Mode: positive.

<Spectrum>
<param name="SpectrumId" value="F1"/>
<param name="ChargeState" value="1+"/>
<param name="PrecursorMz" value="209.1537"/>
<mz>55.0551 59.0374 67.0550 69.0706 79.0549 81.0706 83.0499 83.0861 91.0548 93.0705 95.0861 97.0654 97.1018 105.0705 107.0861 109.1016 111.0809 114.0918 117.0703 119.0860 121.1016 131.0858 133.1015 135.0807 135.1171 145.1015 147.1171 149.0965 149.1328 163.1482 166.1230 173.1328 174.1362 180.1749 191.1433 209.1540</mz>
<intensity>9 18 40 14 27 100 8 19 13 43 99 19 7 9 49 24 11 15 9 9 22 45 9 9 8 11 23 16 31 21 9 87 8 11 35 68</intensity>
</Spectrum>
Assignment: Ion formula C13H21O2+; adduct and structure open. Estimated probability 1.00. Retention time: 2.1 min. Collision energy 35.
Fragment ions: 55.0551 = C4H7+ (loss of C9H14O2) | 67.0550 = C5H7+ (loss of C8H14O2) | 69.0706 = C5H9+ (loss of C8H12O2) | 79.0549 = C6H7+ (loss of C7H14O2) | 81.0706 = C6H9+ (loss of C7H12O2) | 83.0499 = C5H7O+ (loss of C8H14O) | 83.0861 = C6H11+ (loss of C7H10O2) | 91.0548 = C7H7+ (loss of C6H14O2) | 93.0705 = C7H9+ (loss of C6H12O2) | 95.0861 = C7H11+ (loss of C6H10O2) | 97.0654 = C6H9O+ (loss of C7H12O) | 97.1018 = C7H13+ (loss of C6H8O2) | 105.0705 = C8H9+ (loss of C5H12O2) | 107.0861 = C8H11+ (loss of C5H10O2) | 109.1016 = C8H13+ (loss of C5H8O2) | 111.0809 = C7H11O+ (loss of C6H10O) | 119.0860 = C9H11+ (loss of C4H10O2) | 121.1016 = C9H13+ (loss of C4H8O2) | 131.0858 = C10H11+ (loss of C3H10O2) | 133.1015 = C10H13+ (loss of C3H8O2) | 135.0807 = C9H11O+ (loss of C4H10O) | 135.1171 = C10H15+ (loss of C3H6O2) | 145.1015 = C11H13+ (loss of C2H8O2) | 147.1171 = C11H15+ (loss of C2H6O2) | 149.0965 = C10H13O+ (loss of C3H8O) | 149.1328 = C11H17+ (loss of C2H4O2) | 163.1482 = C12H19+ (loss of CH2O2) | 173.1328 = C13H17+ (loss of 2 H2O) | 191.1433 = C13H19O+ (loss of H2O) | 209.1540 = C13H21O2+ (precursor)

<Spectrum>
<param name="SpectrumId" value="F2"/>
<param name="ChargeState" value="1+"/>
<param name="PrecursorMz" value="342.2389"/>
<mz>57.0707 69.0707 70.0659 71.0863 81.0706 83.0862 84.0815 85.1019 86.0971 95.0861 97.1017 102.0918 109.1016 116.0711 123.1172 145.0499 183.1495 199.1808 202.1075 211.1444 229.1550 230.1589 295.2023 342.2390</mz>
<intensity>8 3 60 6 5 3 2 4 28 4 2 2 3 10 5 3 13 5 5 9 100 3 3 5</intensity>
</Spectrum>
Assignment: [M+H]+ of C17H31N3O4. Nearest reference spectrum diprotin A, CCC(C)C(N)C(=O)N1CCCC1C(=O)NC(C(=O)O)C(C)CC; the fit is partial, so an isomer is as likely. Retention time: 2.1 min. Collision energy 35.
Fragment ions: 70.0659 = C4H8N+ | 84.0815 = C5H10N+ | 86.0971 = C5H12N+ | 116.0711 = C5H10NO2+ | 183.1495 = C10H19N2O+ (loss of C7H13NO3) | 211.1444 = C11H19N2O2+ (loss of C6H13NO2) | 229.1550 = C11H21N2O3+ (loss of C6H11NO) | 342.2390 = C17H32N3O4+ (precursor)

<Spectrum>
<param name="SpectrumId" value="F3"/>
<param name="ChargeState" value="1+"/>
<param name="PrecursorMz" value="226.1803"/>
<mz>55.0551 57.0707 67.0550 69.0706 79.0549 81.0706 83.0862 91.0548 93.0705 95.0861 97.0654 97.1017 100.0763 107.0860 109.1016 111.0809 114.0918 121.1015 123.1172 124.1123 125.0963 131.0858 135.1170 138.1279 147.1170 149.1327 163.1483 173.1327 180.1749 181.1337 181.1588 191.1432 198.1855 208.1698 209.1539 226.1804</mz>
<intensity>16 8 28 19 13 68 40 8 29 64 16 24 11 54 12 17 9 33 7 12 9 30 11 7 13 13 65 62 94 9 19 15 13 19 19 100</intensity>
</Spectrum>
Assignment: Level 3: related to the [M+H-H2O]+ ion of Brassylic acid, O=C(O)CCCCCCCCCCCC(=O)O, with +HN -O (-0.9840 Da). That gives C13H24NO2+. Reads as O replaced by NH (such as acid to amide). The scaffold is a hypothesis. Retention time: 2.1 min. Collision energy 35.
Fragment ions: 79.0549 = C6H7+ (loss of C7H17NO2) | 81.0706 = C6H9+ (loss of C7H15NO2) | 83.0862 = C6H11+ (loss of C7H13NO2) | 91.0548 = C7H7+ (loss of C6H17NO2) | 93.0705 = C7H9+ (loss of C6H15NO2) | 95.0861 = C7H11+ (loss of C6H13NO2) | 97.0654 = C6H9O+ (loss of C7H15NO) | 97.1017 = C7H13+ (loss of C6H11NO2) | 100.0763 = C5H10NO+ (loss of C8H14O) | 107.0860 = C8H11+ (loss of C5H13NO2) | 109.1016 = C8H13+ (loss of C5H11NO2) | 111.0809 = C7H11O+ (loss of C6H13NO) | 114.0918 = C6H12NO+ (loss of C7H12O) | 121.1015 = C9H13+ (loss of C4H11NO2) | 123.1172 = C9H15+ (loss of C4H9NO2) | 124.1123 = C8H14N+ (loss of C5H10O2) | 125.0963 = C8H13O+ (loss of C5H11NO) | 131.0858 = C10H11+ (loss of C3H13NO2) | 135.1170 = C10H15+ (loss of C3H9NO2) | 138.1279 = C9H16N+ (loss of C4H8O2) | 147.1170 = C11H15+ (loss of C2H9NO2) | 149.1327 = C11H17+ (loss of C2H7NO2) | 163.1483 = C12H19+ (loss of CH5NO2) | 173.1327 = C13H17+ (loss of 2 H2O + NH3) | 180.1749 = C12H22N+ (loss of CH2O2) | 181.1588 = C12H21O+ (loss of CH3NO) | 191.1432 = C13H19O+ (loss of H2O + NH3) | 208.1698 = C13H22NO+ (loss of H2O) | 209.1539 = C13H21O2+ (loss of NH3) | 226.1804 = C13H24NO2+ (precursor)

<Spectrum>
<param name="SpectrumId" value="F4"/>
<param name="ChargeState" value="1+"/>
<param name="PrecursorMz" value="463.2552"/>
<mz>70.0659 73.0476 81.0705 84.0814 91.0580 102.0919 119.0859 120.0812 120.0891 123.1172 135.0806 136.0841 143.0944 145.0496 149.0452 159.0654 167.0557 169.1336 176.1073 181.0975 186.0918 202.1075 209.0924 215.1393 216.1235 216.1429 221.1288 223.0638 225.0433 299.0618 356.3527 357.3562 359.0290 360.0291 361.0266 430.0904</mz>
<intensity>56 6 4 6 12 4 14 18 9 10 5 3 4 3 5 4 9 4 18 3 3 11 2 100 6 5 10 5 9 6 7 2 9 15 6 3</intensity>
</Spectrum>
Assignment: Likely formula C23H34N4O6 ([M+H]+, ion C23H35N4O6+). Estimated probability 0.98. Retention time: 2.1 min. Collision energy 35.
Fragment ions: 70.0659 = C4H8N+ | 84.0814 = C5H10N+ | 119.0859 = C9H11+ | 120.0812 = C8H10N+ | 123.1172 = C9H15+ | 135.0806 = C9H11O+ | 149.0452 = C5H9O5+ | 167.0557 = C5H11O6+ | 176.1073 = C11H14NO+ | 202.1075 = C9H16NO4+ | 215.1393 = C10H19N2O3+ | 216.1235 = C10H18NO4+ | 221.1288 = C12H17N2O2+

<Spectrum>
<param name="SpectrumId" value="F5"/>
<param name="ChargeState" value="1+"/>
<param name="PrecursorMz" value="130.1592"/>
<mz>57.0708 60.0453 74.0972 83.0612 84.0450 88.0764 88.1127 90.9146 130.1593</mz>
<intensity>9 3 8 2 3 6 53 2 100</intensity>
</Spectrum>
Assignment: Ion formula C8H20N+; adduct and structure open. Likely class: Organonitrogen compounds. Estimated probability 1.00. Retention time: 2.1 min. Collision energy 35.
Fragment ions: 57.0708 = C4H9+ (loss of C4H11N) | 74.0972 = C4H12N+ (loss of C4H8) | 88.1127 = C5H14N+ (loss of C3H6) | 130.1593 = C8H20N+ (precursor)

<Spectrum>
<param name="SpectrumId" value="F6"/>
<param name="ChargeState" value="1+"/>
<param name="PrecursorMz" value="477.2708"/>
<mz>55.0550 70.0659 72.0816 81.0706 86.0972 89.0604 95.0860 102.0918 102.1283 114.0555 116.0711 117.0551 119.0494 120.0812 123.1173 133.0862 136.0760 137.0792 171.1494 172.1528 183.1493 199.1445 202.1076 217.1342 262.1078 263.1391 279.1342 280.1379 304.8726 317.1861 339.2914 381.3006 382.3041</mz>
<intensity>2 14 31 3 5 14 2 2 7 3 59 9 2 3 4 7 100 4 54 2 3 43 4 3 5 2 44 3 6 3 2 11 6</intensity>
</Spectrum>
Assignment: Likely formula C24H36N4O6 ([M+H]+, ion C24H37N4O6+). Estimated probability 0.96. Retention time: 2.1 min. Collision energy 35.
Fragment ions: 70.0659 = C4H8N+ | 72.0816 = C4H10N+ | 86.0972 = C5H12N+ | 102.1283 = C6H16N+ | 116.0711 = C5H10NO2+ | 117.0551 = C5H9O3+ | 136.0760 = C8H10NO+ | 171.1494 = C9H19N2O+ | 199.1445 = C10H19N2O2+ | 262.1078 = C14H16NO4+ | 279.1342 = C14H19N2O4+ (loss of C10H18N2O2)
Ranked candidates for C24H36N4O6 [M+H]+: CC(C)C(N)C(=O)NC(C(=O)NC(Cc1ccc(O)cc1)C(=O)N1CCCC1C(=O)O)C(C)C (in silico) 0.19 | other 0.81

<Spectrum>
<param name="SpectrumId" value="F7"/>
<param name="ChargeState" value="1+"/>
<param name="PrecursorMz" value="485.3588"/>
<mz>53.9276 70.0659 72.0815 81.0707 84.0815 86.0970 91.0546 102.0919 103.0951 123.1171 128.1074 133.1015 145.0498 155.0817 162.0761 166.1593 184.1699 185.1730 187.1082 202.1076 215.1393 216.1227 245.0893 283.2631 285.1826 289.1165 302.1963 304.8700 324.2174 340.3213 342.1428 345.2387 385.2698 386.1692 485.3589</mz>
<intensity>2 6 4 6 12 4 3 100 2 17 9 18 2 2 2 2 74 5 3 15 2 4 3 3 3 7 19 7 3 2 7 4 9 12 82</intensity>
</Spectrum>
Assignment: Likely formula C26H48N2O6 ([M+H]+, ion C26H49N2O6+). Estimated probability 0.94. Retention time: 2.1 min. Collision energy 35.
Fragment ions: 70.0659 = C4H8N+ | 81.0707 = C6H9+ | 84.0815 = C5H10N+ | 102.0919 = C5H12NO+ | 123.1171 = C9H15+ | 128.1074 = C7H14NO+ | 133.1015 = C10H13+ | 184.1699 = C11H22NO+ | 202.1076 = C9H16NO4+ | 485.3589 = C26H49N2O6+ (precursor)
Ranked candidates for C26H48N2O6 [M+H]+: CC1(C)CC(OC(=O)CCC(=O)OC2CC(C)(C)N(CCO)C(C)(C)C2)CC(C)(C)N1CCO 0.15 | CC1(C)CC(O)CC(C)(C)N1CCOC(=O)CCC(=O)OCCN1C(C)(C)CC(O)CC1(C)C (in silico) 0.05 | other 0.80

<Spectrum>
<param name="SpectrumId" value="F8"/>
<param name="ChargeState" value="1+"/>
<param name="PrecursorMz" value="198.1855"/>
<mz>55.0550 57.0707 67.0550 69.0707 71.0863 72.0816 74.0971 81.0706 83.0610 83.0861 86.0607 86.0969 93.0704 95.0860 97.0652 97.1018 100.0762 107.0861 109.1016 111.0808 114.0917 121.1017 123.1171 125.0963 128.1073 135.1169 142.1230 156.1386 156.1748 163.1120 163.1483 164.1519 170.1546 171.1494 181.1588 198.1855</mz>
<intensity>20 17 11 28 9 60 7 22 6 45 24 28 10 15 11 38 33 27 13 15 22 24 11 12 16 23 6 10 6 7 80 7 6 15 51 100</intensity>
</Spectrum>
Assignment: Ion formula C12H24NO+; adduct and structure open. Likely class: Fatty Acyls. Estimated probability 1.00. Retention time: 2.1 min. Collision energy 35.
Fragment ions: 55.0550 = C4H7+ (loss of C8H17NO) | 57.0707 = C4H9+ (loss of C8H15NO) | 67.0550 = C5H7+ (loss of C7H17NO) | 69.0707 = C5H9+ (loss of C7H15NO) | 71.0863 = C5H11+ (loss of C7H13NO) | 72.0816 = C4H10N+ (loss of C8H14O) | 74.0971 = C4H12N+ (loss of C8H12O) | 81.0706 = C6H9+ (loss of C6H15NO) | 83.0861 = C6H11+ (loss of C6H13NO) | 86.0607 = C4H8NO+ (loss of C8H16) | 86.0969 = C5H12N+ (loss of C7H12O) | 93.0704 = C7H9+ (loss of C5H15NO) | 95.0860 = C7H11+ (loss of C5H13NO) | 97.0652 = C6H9O+ (loss of C6H15N) | 97.1018 = C7H13+ (loss of C5H11NO) | 100.0762 = C5H10NO+ (loss of C7H14) | 107.0861 = C8H11+ (loss of C4H13NO) | 109.1016 = C8H13+ (loss of C4H11NO) | 111.0808 = C7H11O+ (loss of C5H13N) | 114.0917 = C6H12NO+ (loss of C6H12) | 121.1017 = C9H13+ (loss of C3H11NO) | 123.1171 = C9H15+ (loss of C3H9NO) | 125.0963 = C8H13O+ (loss of C4H11N) | 128.1073 = C7H14NO+ (loss of C5H10) | 135.1169 = C10H15+ (loss of C2H9NO) | 142.1230 = C8H16NO+ (loss of C4H8) | 156.1386 = C9H18NO+ (loss of C3H6) | 156.1748 = C10H22N+ (loss of C2H2O) | 163.1483 = C12H19+ (loss of H2O + NH3) | 170.1546 = C10H20NO+ (loss of C2H4) | 181.1588 = C12H21O+ (loss of NH3) | 198.1855 = C12H24NO+ (precursor)
Ranked candidates for C12H25NO2 [M+H-H2O]+: 3-hydroxydodecanamide, CCCCCCCCCC(O)CC(N)=O 0.07 | CCCCCCC(O)CCCCC(N)=O (in silico) 0.03 | other 0.90

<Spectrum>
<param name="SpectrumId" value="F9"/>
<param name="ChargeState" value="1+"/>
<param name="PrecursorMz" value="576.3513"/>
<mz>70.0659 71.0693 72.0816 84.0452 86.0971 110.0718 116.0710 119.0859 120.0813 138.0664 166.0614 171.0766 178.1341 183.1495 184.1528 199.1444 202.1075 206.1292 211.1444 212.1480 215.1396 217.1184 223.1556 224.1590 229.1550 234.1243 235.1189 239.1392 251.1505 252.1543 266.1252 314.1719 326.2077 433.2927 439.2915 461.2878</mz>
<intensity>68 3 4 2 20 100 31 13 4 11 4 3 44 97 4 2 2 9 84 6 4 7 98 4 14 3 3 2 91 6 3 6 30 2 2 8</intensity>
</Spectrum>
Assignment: Likely formula C28H45N7O6 ([M+H]+, ion C28H46N7O6+). Estimated probability 0.99. Retention time: 2.1 min. Collision energy 35.
Fragment ions: 70.0659 = C4H8N+ | 86.0971 = C5H12N+ | 110.0718 = C5H8N3+ | 116.0710 = C5H10NO2+ | 119.0859 = C9H11+ | 138.0664 = C6H8N3O+ | 166.0614 = C7H8N3O2+ | 178.1341 = C10H16N3+ | 183.1495 = C10H19N2O+ | 206.1292 = C11H16N3O+ | 211.1444 = C11H19N2O2+ | 215.1396 = C10H19N2O3+ | 217.1184 = C9H17N2O4+ | 229.1550 = C11H21N2O3+ | 314.1719 = C14H24N3O5+ | 461.2878 = C23H37N6O4+ (loss of C5H9NO2)
Ranked candidates for C28H45N7O6 [M+H]+: CC(C)CC(NC(=O)C1CCCN1C(=O)C(CC(C)C)NC(=O)C(N)Cc1cnc[nH]1)C(=O)N1CCCC1C(=O)O 0.30 | CC(C)CC(N)C(=O)NC(Cc1cnc[nH]1)C(=O)N1CCCC1C(=O)NC(CC(C)C)C(=O)N1CCCC1C(=O)O (in silico) 0.04 | other 0.66

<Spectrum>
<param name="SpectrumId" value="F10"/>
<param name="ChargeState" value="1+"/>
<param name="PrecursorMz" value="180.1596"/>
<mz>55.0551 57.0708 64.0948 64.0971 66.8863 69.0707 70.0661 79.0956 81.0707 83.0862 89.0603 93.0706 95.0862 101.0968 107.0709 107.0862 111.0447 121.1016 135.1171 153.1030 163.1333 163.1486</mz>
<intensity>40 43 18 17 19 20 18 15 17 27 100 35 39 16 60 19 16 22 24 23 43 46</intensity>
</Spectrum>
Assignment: Ion formula C8H22NO3+; adduct and structure open. Estimated probability 0.94. Retention time: 2.1 min. Collision energy 35.
Fragment ions: 55.0551 = C4H7+ (loss of C4H15NO3) | 57.0708 = C4H9+ (loss of C4H13NO3) | 69.0707 = C5H9+ (loss of C3H13NO3) | 70.0661 = C4H8N+ (loss of C4H14O3) | 81.0707 = C6H9+ (loss of C2H13NO3) | 83.0862 = C6H11+ (loss of C2H11NO3) | 89.0603 = C4H9O2+ (loss of C4H13NO) | 93.0706 = C7H9+ (loss of CH13NO3) | 95.0862 = C7H11+ (loss of CH11NO3) | 101.0968 = C6H13O+ (loss of C2H9NO2) | 107.0709 = C4H11O3+ (loss of C4H11N) | 163.1333 = C8H19O3+ (loss of NH3)

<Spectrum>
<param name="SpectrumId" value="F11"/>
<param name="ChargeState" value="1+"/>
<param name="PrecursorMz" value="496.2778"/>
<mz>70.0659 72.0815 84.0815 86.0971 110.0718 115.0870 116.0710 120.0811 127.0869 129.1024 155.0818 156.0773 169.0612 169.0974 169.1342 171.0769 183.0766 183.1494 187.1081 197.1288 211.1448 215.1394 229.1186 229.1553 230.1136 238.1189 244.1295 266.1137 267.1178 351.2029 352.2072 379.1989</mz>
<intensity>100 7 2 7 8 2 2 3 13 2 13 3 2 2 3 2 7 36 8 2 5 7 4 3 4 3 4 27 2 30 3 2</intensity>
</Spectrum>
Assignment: Likely formula C23H37N5O7 ([M+H]+, ion C23H38N5O7+). Estimated probability 0.90. Retention time: 2.1 min. Collision energy 35.
Fragment ions: 70.0659 = C4H8N+ | 72.0815 = C4H10N+ | 86.0971 = C5H12N+ | 110.0718 = C5H8N3+ | 127.0869 = C6H11N2O+ | 155.0818 = C7H11N2O2+ | 183.0766 = C8H11N2O3+ | 183.1494 = C10H19N2O+ | 187.1081 = C8H15N2O3+ | 211.1448 = C11H19N2O2+ | 215.1394 = C10H19N2O3+ | 244.1295 = C10H18N3O4+ | 266.1137 = C12H16N3O4+ | 351.2029 = C17H27N4O4+ (loss of C6H11NO3)
Ranked candidates for C23H37N5O7 [M+H]+: CCC(C)C(NC(=O)C1CCCN1C(=O)CNC(=O)C1CCC(=O)N1)C(=O)NC(C(=O)O)C(C)C (in silico) 0.08 | CC(C)CC(NC(=O)C1CCCN1C(=O)CNC(=O)C1CCC(=O)N1)C(=O)NC(C(=O)O)C(C)C (in silico) 0.06 | other 0.86

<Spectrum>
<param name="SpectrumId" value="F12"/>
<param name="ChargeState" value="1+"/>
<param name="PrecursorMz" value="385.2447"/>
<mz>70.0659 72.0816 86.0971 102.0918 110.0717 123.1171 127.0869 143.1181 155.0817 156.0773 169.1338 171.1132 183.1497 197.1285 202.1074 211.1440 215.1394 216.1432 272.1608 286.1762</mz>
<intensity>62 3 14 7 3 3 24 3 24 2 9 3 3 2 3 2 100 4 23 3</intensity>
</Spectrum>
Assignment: Likely formula C18H32N4O5 ([M+H]+, ion C18H33N4O5+). Estimated probability 0.98. Retention time: 2.1 min. Collision energy 35.
Fragment ions: 70.0659 = C4H8N+ | 86.0971 = C5H12N+ | 102.0918 = C5H12NO+ | 127.0869 = C6H11N2O+ | 155.0817 = C7H11N2O2+ | 169.1338 = C9H17N2O+ | 215.1394 = C10H19N2O3+ (loss of C8H14N2O2) | 272.1608 = C12H22N3O4+ (loss of C6H11NO)
Ranked candidates for C18H32N4O5 [M+H]+: CC(C)CC(N)C(=O)NCC(=O)N1CCCC1C(=O)NC(C(=O)O)C(C)C (in silico) 0.11 | CCC(C)C(N)C(=O)NCC(=O)N1CCCC1C(=O)NC(C(=O)O)C(C)C (in silico) 0.09 | other 0.80

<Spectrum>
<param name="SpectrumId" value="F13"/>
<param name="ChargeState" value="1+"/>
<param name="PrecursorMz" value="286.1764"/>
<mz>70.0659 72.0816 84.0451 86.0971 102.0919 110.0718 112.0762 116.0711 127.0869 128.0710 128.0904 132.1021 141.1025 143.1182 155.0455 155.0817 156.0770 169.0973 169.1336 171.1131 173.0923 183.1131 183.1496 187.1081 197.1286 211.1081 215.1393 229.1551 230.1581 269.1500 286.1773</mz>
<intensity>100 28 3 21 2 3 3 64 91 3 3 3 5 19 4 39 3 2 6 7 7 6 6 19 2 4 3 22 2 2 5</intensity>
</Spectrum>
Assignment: Likely formula C13H23N3O4 ([M+H]+, ion C13H24N3O4+). Estimated probability 1.00. Retention time: 2.1 min. Collision energy 35.
Fragment ions: 70.0659 = C4H8N+ | 72.0816 = C4H10N+ | 86.0971 = C5H12N+ | 116.0711 = C5H10NO2+ (loss of C8H14N2O2) | 127.0869 = C6H11N2O+ (loss of C7H13NO3) | 141.1025 = C7H13N2O+ (loss of C6H11NO3) | 143.1182 = C7H15N2O+ (loss of C6H9NO3) | 155.0817 = C7H11N2O2+ (loss of C6H13NO2) | 169.1336 = C9H17N2O+ (loss of C4H7NO3) | 171.1131 = C8H15N2O2+ (loss of C5H9NO2) | 173.0923 = C7H13N2O3+ (loss of C6H11NO) | 183.1131 = C9H15N2O2+ (loss of C4H9NO2) | 183.1496 = C10H19N2O+ (loss of C3H5NO3) | 187.1081 = C8H15N2O3+ (loss of C5H9NO) | 229.1551 = C11H21N2O3+ (loss of C2H3NO) | 286.1773 = C13H24N3O4+ (precursor)

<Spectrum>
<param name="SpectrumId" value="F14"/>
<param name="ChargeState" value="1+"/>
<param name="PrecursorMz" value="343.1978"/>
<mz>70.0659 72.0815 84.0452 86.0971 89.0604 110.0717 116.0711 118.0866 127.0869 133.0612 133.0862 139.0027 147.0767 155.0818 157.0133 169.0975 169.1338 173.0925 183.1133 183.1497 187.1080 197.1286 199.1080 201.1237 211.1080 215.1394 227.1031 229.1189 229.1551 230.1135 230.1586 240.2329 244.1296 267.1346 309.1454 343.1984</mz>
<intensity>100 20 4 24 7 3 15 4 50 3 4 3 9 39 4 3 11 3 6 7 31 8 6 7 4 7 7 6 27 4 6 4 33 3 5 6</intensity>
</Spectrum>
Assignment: Likely formula C15H26N4O5 ([M+H]+, ion C15H27N4O5+). Estimated probability 0.99. Retention time: 2.2 min. Collision energy 35.
Fragment ions: 70.0659 = C4H8N+ | 72.0815 = C4H10N+ | 86.0971 = C5H12N+ | 89.0604 = C4H9O2+ | 116.0711 = C5H10NO2+ | 127.0869 = C6H11N2O+ | 133.0862 = C6H13O3+ | 147.0767 = C5H11N2O3+ (loss of C10H16N2O2) | 155.0818 = C7H11N2O2+ (loss of C8H16N2O3) | 169.1338 = C9H17N2O+ (loss of C6H10N2O4) | 183.1133 = C9H15N2O2+ (loss of C6H12N2O3) | 183.1497 = C10H19N2O+ (loss of C5H8N2O4) | 187.1080 = C8H15N2O3+ (loss of C7H12N2O2) | 197.1286 = C10H17N2O2+ (loss of C5H10N2O3) | 199.1080 = C9H15N2O3+ (loss of C6H12N2O2) | 201.1237 = C9H17N2O3+ (loss of C6H10N2O2) | 215.1394 = C10H19N2O3+ (loss of C5H8N2O2) | 227.1031 = C10H15N2O4+ (loss of C5H12N2O) | 229.1189 = C10H17N2O4+ (loss of C5H10N2O) | 229.1551 = C11H21N2O3+ (loss of C4H6N2O2) | 244.1296 = C10H18N3O4+ (loss of C5H9NO) | 343.1984 = C15H27N4O5+ (precursor)

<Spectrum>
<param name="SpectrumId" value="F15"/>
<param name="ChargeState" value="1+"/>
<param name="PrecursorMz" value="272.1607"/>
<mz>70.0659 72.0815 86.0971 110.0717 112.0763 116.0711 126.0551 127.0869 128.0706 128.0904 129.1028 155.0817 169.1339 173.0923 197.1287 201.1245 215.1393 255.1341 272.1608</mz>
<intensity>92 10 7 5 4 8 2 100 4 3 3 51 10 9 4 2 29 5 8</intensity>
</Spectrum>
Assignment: Ion formula C12H22N3O4+; adduct and structure open. Estimated probability 1.00. Retention time: 2.2 min. Collision energy 35.
Fragment ions: 70.0659 = C4H8N+ | 72.0815 = C4H10N+ | 86.0971 = C5H12N+ (loss of C7H10N2O4) | 110.0717 = C5H8N3+ (loss of C7H14O4) | 116.0711 = C5H10NO2+ (loss of C7H12N2O2) | 127.0869 = C6H11N2O+ (loss of C6H11NO3) | 128.0706 = C6H10NO2+ (loss of C6H12N2O2) | 155.0817 = C7H11N2O2+ (loss of C5H11NO2) | 169.1339 = C9H17N2O+ (loss of C3H5NO3) | 173.0923 = C7H13N2O3+ (loss of C5H9NO) | 215.1393 = C10H19N2O3+ (loss of C2H3NO) | 255.1341 = C12H19N2O4+ (loss of NH3) | 272.1608 = C12H22N3O4+ (precursor)

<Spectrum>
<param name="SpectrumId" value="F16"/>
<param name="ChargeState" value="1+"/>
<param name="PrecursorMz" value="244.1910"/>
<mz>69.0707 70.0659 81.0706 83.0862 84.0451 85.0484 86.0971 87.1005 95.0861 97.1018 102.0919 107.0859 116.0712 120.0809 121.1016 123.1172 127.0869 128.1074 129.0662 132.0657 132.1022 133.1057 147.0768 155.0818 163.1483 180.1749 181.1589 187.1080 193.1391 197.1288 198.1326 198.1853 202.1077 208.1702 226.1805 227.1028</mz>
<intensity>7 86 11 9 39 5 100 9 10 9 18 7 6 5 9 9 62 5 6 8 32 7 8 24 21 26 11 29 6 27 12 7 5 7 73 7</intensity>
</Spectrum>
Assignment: Tentative composition C13H26NO3+. Estimated probability 0.88. Retention time: 2.2 min. Collision energy 35.
Fragment ions: 69.0707 = C5H9+ (loss of C8H17NO3) | 70.0659 = C4H8N+ (loss of C9H18O3) | 81.0706 = C6H9+ (loss of C7H17NO3) | 83.0862 = C6H11+ (loss of C7H15NO3) | 84.0451 = C4H6NO+ (loss of C9H20O2) | 86.0971 = C5H12N+ (loss of C8H14O3) | 95.0861 = C7H11+ (loss of C6H15NO3) | 97.1018 = C7H13+ (loss of C6H13NO3) | 102.0919 = C5H12NO+ (loss of C8H14O2) | 107.0859 = C8H11+ (loss of C5H15NO3) | 116.0712 = C5H10NO2+ (loss of C8H16O) | 120.0809 = C8H10N+ (loss of C5H16O3) | 121.1016 = C9H13+ (loss of C4H13NO3) | 123.1172 = C9H15+ (loss of C4H11NO3) | 128.1074 = C7H14NO+ (loss of C6H12O2) | 132.0657 = C5H10NO3+ (loss of C8H16) | 132.1022 = C6H14NO2+ (loss of C7H12O) | 163.1483 = C12H19+ (loss of CH7NO3) | 180.1749 = C12H22N+ (loss of CH2O2 + H2O) | 181.1589 = C12H21O+ (loss of CH5NO2) | 198.1853 = C12H24NO+ (loss of CH2O2) | 208.1702 = C13H22NO+ (loss of 2 H2O) | 226.1805 = C13H24NO2+ (loss of H2O)

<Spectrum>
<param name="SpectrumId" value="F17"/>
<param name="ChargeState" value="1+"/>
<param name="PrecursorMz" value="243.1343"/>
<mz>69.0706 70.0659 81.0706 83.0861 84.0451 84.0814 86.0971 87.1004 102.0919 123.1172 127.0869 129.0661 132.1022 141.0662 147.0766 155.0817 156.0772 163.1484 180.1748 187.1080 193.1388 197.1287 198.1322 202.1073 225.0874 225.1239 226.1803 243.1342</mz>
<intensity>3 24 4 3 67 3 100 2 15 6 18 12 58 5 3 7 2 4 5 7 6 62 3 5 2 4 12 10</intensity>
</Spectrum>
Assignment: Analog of Pyroglutamylvaline (CC(C)C(NC(=O)C1CCC(=O)N1)C(=O)O); mass difference +14.0157, +CH2. Formula C11H18N2O4, [M+H]+. Treat the relationship as a lead only. Retention time: 2.2 min. Collision energy 35.
Fragment ions: 69.0706 = C5H9+ (loss of C6H10N2O4) | 70.0659 = C4H8N+ (loss of C7H11NO4) | 83.0861 = C6H11+ (loss of C5H8N2O4) | 84.0451 = C4H6NO+ (loss of C7H13NO3) | 84.0814 = C5H10N+ (loss of C6H9NO4) | 86.0971 = C5H12N+ (loss of C6H7NO4) | 129.0661 = C5H9N2O2+ (loss of C6H10O2) | 132.1022 = C6H14NO2+ (loss of C5H5NO2) | 197.1287 = C10H17N2O2+ (loss of CH2O2) | 225.1239 = C11H17N2O3+ (loss of H2O) | 243.1342 = C11H19N2O4+ (precursor)

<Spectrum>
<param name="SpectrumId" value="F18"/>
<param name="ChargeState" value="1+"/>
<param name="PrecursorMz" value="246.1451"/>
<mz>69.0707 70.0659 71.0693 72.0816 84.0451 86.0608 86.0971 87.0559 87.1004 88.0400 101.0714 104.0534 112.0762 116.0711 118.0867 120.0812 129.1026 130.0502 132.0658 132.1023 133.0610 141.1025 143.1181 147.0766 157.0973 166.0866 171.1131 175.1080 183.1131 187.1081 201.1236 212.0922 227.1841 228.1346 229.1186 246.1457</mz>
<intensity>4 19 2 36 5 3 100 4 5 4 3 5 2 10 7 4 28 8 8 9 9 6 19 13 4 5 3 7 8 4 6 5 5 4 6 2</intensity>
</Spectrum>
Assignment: Likely formula C10H19N3O4 ([M+H]+, ion C10H20N3O4+). Estimated probability 0.98. Retention time: 2.2 min. Collision energy 35.
Fragment ions: 69.0707 = C5H9+ (loss of C5H11N3O4) | 70.0659 = C4H8N+ (loss of C6H12N2O4) | 72.0816 = C4H10N+ (loss of C6H10N2O4) | 84.0451 = C4H6NO+ (loss of C6H14N2O3) | 86.0971 = C5H12N+ (loss of C5H8N2O4) | 116.0711 = C5H10NO2+ (loss of C5H10N2O2) | 118.0867 = C5H12NO2+ (loss of C5H8N2O2) | 120.0812 = C8H10N+ (loss of C2H10N2O4) | 129.1026 = C6H13N2O+ (loss of C4H7NO3) | 130.0502 = C5H8NO3+ (loss of C5H12N2O) | 132.0658 = C5H10NO3+ (loss of C5H10N2O) | 132.1023 = C6H14NO2+ (loss of C4H6N2O2) | 133.0610 = C4H9N2O3+ (loss of C6H11NO) | 141.1025 = C7H13N2O+ (loss of C3H7NO3) | 143.1181 = C7H15N2O+ (loss of C3H5NO3) | 147.0766 = C5H11N2O3+ (loss of C5H9NO) | 157.0973 = C7H13N2O2+ (loss of C3H7NO2) | 166.0866 = C9H12NO2+ (loss of CH8N2O2) | 175.1080 = C7H15N2O3+ (loss of C3H5NO) | 183.1131 = C9H15N2O2+ (loss of CH5NO2) | 187.1081 = C8H15N2O3+ (loss of C2H5NO) | 201.1236 = C9H17N2O3+ (loss of CH3NO) | 228.1346 = C10H18N3O3+ (loss of H2O) | 229.1186 = C10H17N2O4+ (loss of NH3) | 246.1457 = C10H20N3O4+ (precursor)

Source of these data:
Organism: Bacteroides thetaiotaomicron
MS platform: Thermo Q-Exactive HF
Strain: ATCC 29148
Method: HILIC-HRMS
Time: 24 h
Material: microbial cells
Treatment: 13C-labelled inulin tracer
Dataset: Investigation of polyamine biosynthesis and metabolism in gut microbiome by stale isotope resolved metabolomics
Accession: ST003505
